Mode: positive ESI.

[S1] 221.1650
80.0513:11
84.0820:12
106.0656:6 [C7H8N+]
120.0807:8 [C8H10N+]
132.0807:2
134.0977:2
138.0915:100 [C8H12NO+]
139.0939:7
163.1245:2
164.1072:23 [C10H14NO+]
165.1087:2
176.1073:3
178.1225:12 [C11H16NO+]
221.1653:28 [precursor]
C13H21N2O+; most likely C13H20N2O as [M+H]+. No structure assigned. (p = 0.90). Observed at 15 s.

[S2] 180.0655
77.0398:19
95.0486:13 [C6H7O+]
105.0342:100 [C7H5O+]
110.0724:5
The ion is C9H10NO3+. Likely class: Benzene and substituted derivatives. (p = 1.00). Observed at 90 s.

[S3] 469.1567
89.0607:10 [C4H9O2+]
91.0402:40
117.0552:16 [C5H9O3+]
135.0656:59 [C5H11O4+]
136.0615:3
145.0498:20 [C6H9O4+]
146.0497:2
163.0603:100 [C6H11O5+]
164.0651:7
217.0727:11
235.0847:10
The ion is C18H29O14+. (p = 0.94). Observed at 173 s.
Possible structures for C9H14O7 [2M+H]+ (probability): 2-[2-(2-hydroxypropanoyloxy)propanoyloxy]propanoic acid, CC(O)C(=O)OC(C)C(=O)OC(C)C(=O)O (30%); CC(O)C(=O)OC(=O)C(C)OC(=O)C(C)O (6%); 2-hydroxypropanoyl 2,4-dihydroxy-2-methyl-3-oxopentanoate, CC(O)C(=O)OC(=O)C(C)(O)C(=O)C(C)O (3%); none of these (61%)

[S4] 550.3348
136.0754:10 [C8H10NO+]
185.1031:5 [C7H13N4O2+]
197.1297:3 [C10H17N2O2+]
239.1500:33
240.1530:5
256.1763:10 [C11H22N5O2+]
274.1867:5
275.1495:3 [C13H23O6+]
295.1658:10 [C15H23N2O4+]
321.1559:4 [C15H21N4O4+]
434.2401:11 [C21H32N5O5+]
437.2510:22 [C20H33N6O5+]
438.2539:5
550.3343:100 [precursor]
C26H44N7O6+; most likely C26H43N7O6 as [M+H]+. No structure assigned. Likely class: Polypeptides. (p = 0.99). Observed at 192 s.
Possible structures for C26H43N7O6 [M+H]+ (probability): CC(C)CC(NC(=O)C(Cc1ccc(O)cc1)NC(=O)C(CCCN=C(N)N)NC(=O)C(N)C(C)C)C(=O)O (25%); CCC(C)C(NC(=O)C(Cc1ccc(O)cc1)NC(=O)C(CCCNC(=N)N)NC(=O)C(N)C(C)C)C(=O)O (in silico) (9%); none of these (66%)

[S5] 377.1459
145.0747:1
172.0871:14 [C10H10N3+]
173.0902:4
190.0989:3
198.0665:4 [C11H8N3O+]
200.0825:6 [C11H10N3O+]
216.0767:10
218.0861:1
243.0877:100
244.0908:11
245.0835:1
316.1309:2 [C16H18N3O4+]
359.1349:5 [C17H19N4O5+]
377.1455:43 [precursor]
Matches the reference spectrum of Riboflavin. Formula C17H20N4O6, ion [M+H]+, structure Cc1cc2nc3c(=O)[nH]c(=O)nc-3n(CC(O)C(O)C(O)CO)c2cc1C. Stereochemistry is not determined. Class: Organoheterocyclic compounds > Pteridines and derivatives. Observed at 196 s.

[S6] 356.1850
226.0962:8
242.0912:6
255.1011:8 [C16H15O3+]
257.1183:13 [C16H17O3+]
265.0856:5
266.0920:6
279.0988:12
280.1090:26 [C18H16O3+•]
281.1144:6
284.1038:13 [C17H16O4+•]
285.1117:12 [C17H17O4+]
296.1037:16
311.1278:22 [C19H19O4+]
356.1860:100 [precursor]
The ion is C21H26NO4+. (p = 1.00). Observed at 201 s.

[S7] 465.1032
267.1570:4
303.0514:100 [C15H11O7+]
304.0537:25
305.0582:5
The ion is C21H21O12+. Likely class: Flavonoids. (p = 1.00). Observed at 218 s.

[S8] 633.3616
183.1494:75 [C10H19N2O+]
211.1444:100 [C11H19N2O2+]
212.1479:13
242.1501:19 [C11H20N3O3+]
247.1087:15 [C13H15N2O3+]
292.1295:64 [C14H18N3O4+]
293.1133:54 [C14H17N2O5+]
310.1402:57 [C14H20N3O5+]
324.2263:18
339.2040:47 [C16H27N4O4+]
452.2860:23 [C22H38N5O5+]
520.2783:53 [C25H38N5O7+]
521.2775:17 [C29H37N4O5+]
633.3616:80 [precursor]
C31H49N6O8+; most likely C31H48N6O8 as [M+H]+. No structure assigned. Likely class: Polypeptides. (p = 0.99). Observed at 224 s.

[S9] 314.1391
77.0413:2
93.0720:5
103.0557:9
105.0457:4
117.0332:19 [C8H5O+]
121.0649:76 [C8H9O+ (*CCc1ccc(O)cc1)]
122.0680:6
145.0007:3
145.0287:74 [C9H5O2+]
146.0320:8
149.0606:13 [C9H9O2+ (*C=Cc1ccc(O)c(OC)c1)]
177.0544:100 [C10H9O3+ feruloyl acylium]
178.0574:10
314.1377:5 [precursor]
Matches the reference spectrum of feruloyltyramine. Formula C18H19NO4, ion [M+H]+, structure COc1cc(C=CC(=O)NCCc2ccc(O)cc2)ccc1O. Stereochemistry is not determined. Observed at 267 s.

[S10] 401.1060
257.0631:23 [C9H14NaO7+]
258.0593:3
329.0844:97 [C12H18NaO9+]
330.0885:9
401.1047:100 [precursor]
C15H22NaO11+; most likely C15H22O11 as [M+Na]+. No structure assigned. Likely class: Carboxylic acids and derivatives. (p = 0.97). Observed at 273 s.
Possible structures for C15H22O11 [M+Na]+ (probability): CC(O)C(=O)OC(C)C(=O)OC(C)C(=O)OC(C)C(=O)OC(C)C(=O)O (44%); none of these (56%)

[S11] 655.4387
173.1267:22
183.1494:57 [C10H19N2O+]
201.1245:23 [C9H17N2O3+]
211.1442:85 [C11H19N2O2+]
280.1649:46 [C12H20N6O2+•]
298.1750:49
324.2291:30 [C17H30N3O3+]
393.2487:55 [C19H37O8+]
411.2595:74 [C20H35N4O5+]
496.3493:18 [C25H46N5O5+]
506.3344:29 [C26H44N5O5+]
524.3430:26
542.3514:27
655.4396:100 [precursor]
C32H59N6O8+; most likely C32H58N6O8 as [M+H]+. No structure assigned. (p = 0.98). Observed at 280 s.

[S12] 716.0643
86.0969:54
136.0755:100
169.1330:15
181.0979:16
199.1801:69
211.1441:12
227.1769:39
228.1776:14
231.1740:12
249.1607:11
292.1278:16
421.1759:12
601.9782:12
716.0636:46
Unassigned. Observed at 305 s.

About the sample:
Source given for the study: food fermentation metagenome
MS platform: maXis
Sample: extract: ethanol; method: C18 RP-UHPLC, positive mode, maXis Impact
Data set: GFOP - Food - Plate6 chocolate tea egg
MassIVE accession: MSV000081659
